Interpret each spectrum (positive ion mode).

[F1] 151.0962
LARGE (> 20 %) | 89.059 [C4H9O2+ loss of C2H6O2]
MEDIUM (5–20 %) | 100.024; 123.964; 128.019
Assignment: C6H15O4+; most likely C6H14O4 as [M+H]+. No structure assigned. Confidence 0.98. Retention time: 2.1 min.
Candidates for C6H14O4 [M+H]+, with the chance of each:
- Triethylene glycol, OCCOCCOCCO: 53%
- something else: 47%

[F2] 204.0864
LARGE (> 20 %) | 84.044 [C4H6NO+]; 126.055 [C6H8NO2+ loss of C2H6O3]; 138.055 [C7H8NO2+ loss of CH6O3]; 144.065 [C6H10NO3+ loss of C2H4O2]
MEDIUM (5–20 %) | 60.045 [C2H6NO+]; 85.028; 96.044 [C5H6NO+]; 98.060 [C5H8NO+]; 103.039; 109.028 [C6H5O2+ loss of C2H9NO3]; 127.039 [C6H7O3+ loss of C2H7NO2]; 168.065 [C8H10NO3+ loss of 2 H2O]; 186.076 [C8H12NO4+ loss of H2O]; 204.086 [C8H14NO5+ precursor]
Assignment: Level 2: N-acetylglucosamine | C8H15NO6 | [M+H-H2O]+ | CC(O)=NC1C(O)OC(CO)C(O)C1O Ambiguous: N-Acetyl-D-Mannosamine (CC(=O)NC(C=O)C(O)C(O)C(O)CO) fits too. Retention time: 1.3 min.

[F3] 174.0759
LARGE (> 20 %) | 60.044 [C2H6NO+]; 84.044 [C4H6NO+ loss of C3H6O3]; 85.028 [C4H5O2+ loss of C3H7NO2]; 114.055 [C5H8NO2+ loss of C2H4O2]; 115.039 [C5H7O3+ loss of C2H5NO]; 126.054 [C6H8NO2+ loss of CH4O2]; 174.075 [C7H12NO4+ precursor]
MEDIUM (5–20 %) | 55.935; 69.033 [C4H5O+]; 86.060 [C4H8NO+ loss of C3H4O3]; 88.075 [C4H10NO+ loss of C3H2O3]; 98.060 [C5H8NO+ loss of C2H4O3]; 132.065 [C5H10NO3+ loss of C2H2O]; 156.065 [C7H10NO3+ loss of H2O]
Assignment: Ion formula C7H12NO4+; adduct and structure open. Confidence 1.00. Retention time: 1.8 min.

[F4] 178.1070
LARGE (> 20 %) | 74.060 [C3H8NO+]; 118.086 [C5H12NO2+ loss of C2H4O2]; 160.096 [C7H14NO3+ loss of H2O]; 178.107 [C7H16NO4+ precursor]
MEDIUM (5–20 %) | 56.050 [C3H6N+]; 84.044; 98.060; 100.075 [C5H10NO+ loss of C2H6O3]; 116.070 [C5H10NO2+ loss of C2H6O2]; 132.102 [C6H14NO2+ loss of CH2O2]; 146.081 [C6H12NO3+ loss of CH4O]
SMALL (≤ 5 %) | 86.060; 102.055 [C4H8NO2+ loss of C3H8O2]; 142.086 [C7H12NO2+ loss of 2 H2O]
Assignment: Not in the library, but it fragments like Bicine (O=C(O)CN(CCO)CCO) offset by +14.0157 = +CH2. Formula C7H15NO4, [M+H]+. Most simply one more CH2 (methylated form or homolog), position undetermined. The formula is firmer than the structure. Retention time: 1.3 min.

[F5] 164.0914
LARGE (> 20 %) | 116.070 [C5H10NO2+ loss of CH4O2]; 118.086 [C5H12NO2+ loss of CH2O2]; 164.091 [C6H14NO4+ precursor]
MEDIUM (5–20 %) | 73.028 [C3H5O2+ loss of C3H9NO2]; 120.101 [C5H14NO2+ loss of CO2]; 146.081 [C6H12NO3+ loss of H2O]
SMALL (≤ 5 %) | 56.050 [C3H6N+]; 58.065 [C3H8N+]; 74.060 [C3H8NO+ loss of C3H6O3]; 84.044 [C4H6NO+ loss of C2H8O3]; 100.075 [C5H10NO+ loss of CH2O2 + H2O]; 102.054 [C4H8NO2+ loss of C2H6O2]; 102.091 [C5H12NO+ loss of CH2O3]; 147.089
Assignment: Ion formula C6H14NO4+; adduct and structure open. Confidence 1.00. Retention time: 1.3 min.
Candidates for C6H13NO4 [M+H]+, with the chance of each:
- Bicine, O=C(O)CN(CCO)CCO: 38%
- CC[N+]([O-])(CCO)CC(=O)O (in silico): 8%
- something else: 54%

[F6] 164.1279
LARGE (> 20 %) | 73.028 [C3H5O2+ loss of C4H13NO]; 116.070 [C5H10NO2+ loss of C2H8O]; 118.086 [C5H12NO2+ loss of C2H6O]; 146.081; 164.128 [C7H18NO3+ precursor]
MEDIUM (5–20 %) | 56.050 [C3H6N+]; 72.044 [C3H6NO+ loss of C4H12O2]; 74.060 [C3H8NO+ loss of C4H10O2]; 100.075 [C5H10NO+ loss of C2H8O2]; 102.055 [C4H8NO2+ loss of C3H10O]; 102.091 [C5H12NO+ loss of C2H6O2]; 120.102 [C5H14NO2+ loss of C2H4O]; 132.065; 147.089
Assignment: Ion formula C7H18NO3+; adduct and structure open. Confidence 1.00. Retention time: 1.3 min.
Candidates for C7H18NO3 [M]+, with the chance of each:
- tris(2-hydroxyethyl)-methylazanium, C[N+](CCO)(CCO)CCO: 52%
- something else: 48%

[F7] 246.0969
LARGE (> 20 %) | 200.091 [C9H14NO4+ loss of CH2O2]; 246.096 [C10H16NO6+ precursor]
MEDIUM (5–20 %) | 146.081 [C6H12NO3+]; 152.070 [C8H10NO2+ loss of C2H6O4]; 154.086 [C8H12NO2+ loss of C2H4O4]; 168.065 [C8H10NO3+ loss of C2H6O3]; 182.081 [C9H12NO3+ loss of CH2O2 + H2O]; 187.102; 210.076 [C10H12NO4+ loss of 2 H2O]; 231.092
SMALL (≤ 5 %) | 72.081 [C4H10N+]; 126.055 [C6H8NO2+]; 136.075 [C8H10NO+]; 198.076 [C9H12NO4+ loss of CH4O2]
Assignment: C10H16NO6+; most likely C10H15NO6 as [M+H]+. No structure assigned. Confidence 0.80. Retention time: 1.5 min.

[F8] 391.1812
LARGE (> 20 %) | 149.026; 271.137; 313.148 [C16H21F2NO3+•]; 327.164 [C17H23F2NO3+•]; 331.160; 345.175; 373.172 [C21H23F2N2O2+ loss of H2O]; 391.182 [C21H25F2N2O3+ precursor]
MEDIUM (5–20 %) | 239.110; 285.117 [C14H17F2NO3+•]; 285.152; 299.169; 331.123; 359.158
Assignment: The ion is best explained as C21H25F2N2O3+. Retention time: 6.9 min.

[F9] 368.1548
LARGE (> 20 %) | 60.044 [C2H6NO+]; 84.044 [C4H6NO+]; 98.060 [C5H8NO+]; 126.055 [C6H8NO2+]; 138.055 [C7H8NO2+]; 144.065 [C6H10NO3+]; 160.097 [C7H14NO3+]; 168.065 [C8H10NO3+]; 174.112 [C8H16NO3+]; 186.076 [C8H12NO4+]; 190.106 [C8H16NO4+]; 204.086 [C8H14NO5+]
MEDIUM (5–20 %) | 85.028 [C4H5O2+]; 116.071 [C5H10NO2+]
Assignment: C14H26NO10+; most likely C14H25NO10 as [M+H]+. No structure assigned. Confidence 0.94. Retention time: 1.4 min.

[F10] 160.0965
LARGE (> 20 %) | 74.060 [C3H8NO+ loss of C4H6O2]; 84.044 [C4H6NO+ loss of C3H8O2]; 86.060 [C4H8NO+ loss of C3H6O2]; 87.044 [C4H7O2+ loss of C3H7NO]; 98.060 [C5H8NO+ loss of C2H6O2]; 100.075 [C5H10NO+ loss of C2H4O2]; 101.060 [C5H9O2+ loss of C2H5NO]; 102.055 [C4H8NO2+ loss of C3H6O]; 160.096 [C7H14NO3+ precursor]
MEDIUM (5–20 %) | 59.049 [C3H7O+]; 82.065 [C5H8N+ loss of C2H6O3]; 83.049 [C5H7O+ loss of C2H7NO2]; 101.070; 142.086 [C7H12NO2+ loss of H2O]
Assignment: Ion formula C7H14NO3+; adduct and structure open. Confidence 1.00. Retention time: 1.3 min.

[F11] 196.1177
LARGE (> 20 %) | 55.935; 73.028 [C3H5O2+]; 75.044 [C3H7O2+]; 87.044 [C4H7O2+]; 115.964; 133.974
MEDIUM (5–20 %) | 57.034 [C3H5O+]; 71.049 [C4H7O+]; 85.028 [C4H5O2+]; 99.044 [C5H7O2+ loss of C2H11NO3]; 102.948; 129.054 [C6H9O3+ loss of CH9NO2]; 172.954; 190.951
Assignment: C7H18NO5+; most likely C7H14O5 as [M+NH4]+. No structure assigned. Confidence 0.96. Retention time: 1.8 min.

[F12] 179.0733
LARGE (> 20 %) | 117.054 [C5H9O3+ loss of C2H6S]
MEDIUM (5–20 %) | 55.054 [C4H7+]; 57.034 [C3H5O+]; 63.026 [C2H7S+]; 75.044 [C3H7O2+]; 85.028; 89.023 [C3H5O3+ loss of C4H10S]; 99.044 [C5H7O2+ loss of C2H8OS]; 119.090; 179.074 [C7H15O3S+ precursor]
Assignment: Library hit: C[S+](C)CCC(O)CC(=O)[O-]; C7H14O3S; [M+H]+. Retention time: 1.3 min.

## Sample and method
Source given for the study: environmental samples
Sample: material: marine dissolved organic matter, PPL extract; extract: PPL solid-phase extraction; method: laboratory 16
Data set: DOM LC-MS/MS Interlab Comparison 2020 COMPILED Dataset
